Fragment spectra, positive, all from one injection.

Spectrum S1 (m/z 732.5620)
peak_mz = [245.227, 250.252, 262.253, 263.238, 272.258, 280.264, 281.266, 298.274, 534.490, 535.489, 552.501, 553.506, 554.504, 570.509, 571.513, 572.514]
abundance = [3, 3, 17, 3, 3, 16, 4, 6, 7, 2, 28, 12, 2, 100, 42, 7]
ann = ["", "", "C18H32N+", "", "", "C18H34NO+", "", "C18H36NO2+", "C34H64NO3+", "", "", "", "", "C34H68NO5+", "", ""]
Annotation?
Likely formula C40H77NO10 ([M+H]+, ion C40H78NO10+). Confidence 0.99. tR 11.1 min.

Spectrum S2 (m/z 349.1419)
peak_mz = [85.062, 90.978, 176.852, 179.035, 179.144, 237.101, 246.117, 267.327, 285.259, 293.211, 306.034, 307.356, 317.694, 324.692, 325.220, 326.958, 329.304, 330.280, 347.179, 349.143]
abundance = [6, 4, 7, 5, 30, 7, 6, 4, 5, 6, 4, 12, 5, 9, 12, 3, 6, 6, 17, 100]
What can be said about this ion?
No confident match or formula. tR 10.0 min.

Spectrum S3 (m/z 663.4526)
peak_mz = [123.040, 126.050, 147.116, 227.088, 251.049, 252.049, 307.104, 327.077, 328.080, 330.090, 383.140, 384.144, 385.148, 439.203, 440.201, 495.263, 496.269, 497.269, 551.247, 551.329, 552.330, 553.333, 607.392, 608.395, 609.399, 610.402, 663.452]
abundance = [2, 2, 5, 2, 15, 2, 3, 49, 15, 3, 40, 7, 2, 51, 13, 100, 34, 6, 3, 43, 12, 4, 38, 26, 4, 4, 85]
ann = ["", "", "", "", "", "", "", "C18H16O4P+", "", "", "C22H24O4P+", "", "", "C26H32O4P+", "", "", "", "", "", "C34H48O4P+", "", "", "C38H56O4P+", "", "", "", "C42H64O4P+ (precursor)"]
Which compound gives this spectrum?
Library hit: Tris(2,4-di-tert-butylphenyl)phosphate; C42H63O4P; [M+H]+; CC(C)(C)c1cc(C(C)(C)C)ccc1OP(=O)(Oc1ccc(C(C)(C)C)cc1C(C)(C)C)Oc1ccc(C(C)(C)C)cc1C(C)(C)C. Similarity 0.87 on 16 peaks. tR 14.1 min.

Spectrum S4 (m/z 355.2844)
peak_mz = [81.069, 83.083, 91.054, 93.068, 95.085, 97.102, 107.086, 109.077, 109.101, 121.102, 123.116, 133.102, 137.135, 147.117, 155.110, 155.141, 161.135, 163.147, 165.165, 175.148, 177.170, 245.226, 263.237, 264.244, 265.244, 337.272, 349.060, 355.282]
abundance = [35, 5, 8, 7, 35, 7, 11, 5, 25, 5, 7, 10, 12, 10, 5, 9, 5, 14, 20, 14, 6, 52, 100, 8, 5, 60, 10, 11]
ann = ["", "", "C7H7+", "", "C7H11+", "C7H13+", "C8H11+", "", "C8H13+", "", "C9H15+", "C10H13+", "", "C11H15+", "", "", "", "", "C12H21+", "C13H19+", "", "C18H29+", "C18H31O+", "", "", "C21H37O3+", "", "C21H39O4+ (precursor)"]
What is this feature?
Tentative: MG 18:2 (C21H38O4, [M+H]+). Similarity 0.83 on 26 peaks. tR 7.3 min.

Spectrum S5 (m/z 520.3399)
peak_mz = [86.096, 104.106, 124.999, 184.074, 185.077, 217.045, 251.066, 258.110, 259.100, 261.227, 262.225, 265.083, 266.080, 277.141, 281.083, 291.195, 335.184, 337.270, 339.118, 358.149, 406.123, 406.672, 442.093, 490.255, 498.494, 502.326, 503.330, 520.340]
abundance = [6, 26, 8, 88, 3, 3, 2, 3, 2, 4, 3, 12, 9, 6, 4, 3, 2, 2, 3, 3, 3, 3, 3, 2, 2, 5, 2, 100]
ann = ["C5H12N+", "C5H14NO+", "C2H6O4P+", "C5H15NO4P+", "", "", "", "", "", "", "", "C10H18O6P+", "", "", "", "", "", "", "", "", "", "", "", "", "", "", "", "C26H51NO7P+ (precursor)"]
Annotation?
Lipid: LPC 18:2 (C26H50NO7P, [M+H]+). Double-bond position and branching are not determined. tR 6.9 min.

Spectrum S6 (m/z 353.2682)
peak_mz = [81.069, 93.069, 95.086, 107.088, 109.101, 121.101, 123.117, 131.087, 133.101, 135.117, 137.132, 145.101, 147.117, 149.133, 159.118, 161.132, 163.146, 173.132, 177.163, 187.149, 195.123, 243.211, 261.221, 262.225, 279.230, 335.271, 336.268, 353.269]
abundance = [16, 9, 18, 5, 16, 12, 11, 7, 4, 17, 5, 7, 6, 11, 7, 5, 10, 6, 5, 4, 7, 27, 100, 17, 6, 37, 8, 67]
ann = ["C6H9+", "", "C7H11+", "", "C8H13+", "C9H13+", "C9H15+", "", "", "C10H15+", "C10H17+", "C11H13+", "C11H15+", "C11H17+", "", "C12H17+", "", "C13H17+", "C13H21+", "", "", "C18H27+", "C18H29O+", "", "", "", "", "C21H37O4+ (precursor)"]
What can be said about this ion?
Likely formula C21H36O4 ([M+H]+, ion C21H37O4+). Class: Fatty Acyls. Confidence 0.98. tR 6.8 min.

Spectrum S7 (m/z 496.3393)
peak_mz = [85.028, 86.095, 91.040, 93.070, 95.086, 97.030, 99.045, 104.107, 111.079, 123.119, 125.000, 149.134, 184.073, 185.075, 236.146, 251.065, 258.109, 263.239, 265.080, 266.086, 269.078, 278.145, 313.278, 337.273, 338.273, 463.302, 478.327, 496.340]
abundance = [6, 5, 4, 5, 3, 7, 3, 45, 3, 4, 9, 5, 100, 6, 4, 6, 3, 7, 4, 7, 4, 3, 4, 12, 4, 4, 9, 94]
ann = ["C4H5O2+", "", "", "C7H9+", "", "", "", "C5H14NO+", "", "", "C2H6O4P+", "", "C5H15NO4P+", "", "", "", "", "", "", "", "", "", "", "C21H37O3+", "", "", "C24H49NO6P+", "C24H51NO7P+ (precursor)"]
Best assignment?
LPC 16:0, C24H50NO7P, [M+H]+; lysophosphatidylcholine by its class-specific fragments. Branching and the place of the chain on the backbone are not determined. tR 7.3 min.

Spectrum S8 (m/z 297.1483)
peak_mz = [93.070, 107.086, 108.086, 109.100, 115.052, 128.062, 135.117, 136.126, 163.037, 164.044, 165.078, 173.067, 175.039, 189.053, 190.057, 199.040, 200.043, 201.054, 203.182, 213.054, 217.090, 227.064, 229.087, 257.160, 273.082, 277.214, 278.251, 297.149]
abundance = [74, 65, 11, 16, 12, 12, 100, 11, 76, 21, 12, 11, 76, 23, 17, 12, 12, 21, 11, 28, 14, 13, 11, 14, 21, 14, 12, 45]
ann = ["C7H9+", "C8H11+", "", "C8H13+", "", "C10H8+•", "C10H15+", "", "", "", "", "", "C10H7O3+", "", "", "", "", "C12H9O3+", "", "C13H9O3+", "", "", "C14H13O3+", "", "", "", "", "C19H21O3+ (precursor)"]
What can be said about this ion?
Composition C19H21O3+; not identified further. Confidence 0.99. tR 5.7 min.
Ranked candidates for C19H22O4 [M+H-H2O]+: Anisocoumarin h, CC(C)=CC(O)CC(C)=CCOc1ccc2ccc(=O)oc2c1 14% | other 86%

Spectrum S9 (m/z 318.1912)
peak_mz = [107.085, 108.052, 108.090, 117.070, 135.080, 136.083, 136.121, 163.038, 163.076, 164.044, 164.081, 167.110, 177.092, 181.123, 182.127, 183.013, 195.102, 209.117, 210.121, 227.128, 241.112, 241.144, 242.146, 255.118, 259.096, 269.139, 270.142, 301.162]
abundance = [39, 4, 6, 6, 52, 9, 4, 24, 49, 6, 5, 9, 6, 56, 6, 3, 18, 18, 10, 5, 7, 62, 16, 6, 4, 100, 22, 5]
ann = ["C8H11+", "", "", "C9H9+", "C9H11O+", "", "", "", "C10H11O2+", "", "", "", "", "C11H17O2+", "", "", "", "C12H17O3+", "", "C12H19O4+", "", "C13H21O4+", "", "", "", "C14H21O5+", "", ""]
Identity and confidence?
Likely formula C15H24O6 ([M+NH4]+, ion C15H28NO6+). Confidence 0.94. tR 5.7 min.

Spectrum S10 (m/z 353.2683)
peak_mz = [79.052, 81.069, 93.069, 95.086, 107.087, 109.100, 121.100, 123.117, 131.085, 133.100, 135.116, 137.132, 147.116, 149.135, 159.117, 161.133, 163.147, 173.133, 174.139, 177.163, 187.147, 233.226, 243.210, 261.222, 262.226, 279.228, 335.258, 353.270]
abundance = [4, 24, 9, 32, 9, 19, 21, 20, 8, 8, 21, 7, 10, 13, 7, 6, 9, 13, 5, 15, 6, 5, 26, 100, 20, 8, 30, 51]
ann = ["", "C6H9+", "C7H9+", "C7H11+", "", "C8H13+", "", "C9H15+", "C10H11+", "C10H13+", "", "C10H17+", "C11H15+", "", "C12H15+", "C12H17+", "", "C13H17+", "", "C13H21+", "C14H19+", "C17H29+", "C18H27+", "C18H29O+", "", "", "C21H35O3+", "C21H37O4+ (precursor)"]
Identity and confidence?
Likely formula C21H36O4 ([M+H]+, ion C21H37O4+). Confidence 1.00. tR 8.0 min.

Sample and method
Organism or sample type: Citrus sinensis
Mass spectrometer: maXis 4G
Study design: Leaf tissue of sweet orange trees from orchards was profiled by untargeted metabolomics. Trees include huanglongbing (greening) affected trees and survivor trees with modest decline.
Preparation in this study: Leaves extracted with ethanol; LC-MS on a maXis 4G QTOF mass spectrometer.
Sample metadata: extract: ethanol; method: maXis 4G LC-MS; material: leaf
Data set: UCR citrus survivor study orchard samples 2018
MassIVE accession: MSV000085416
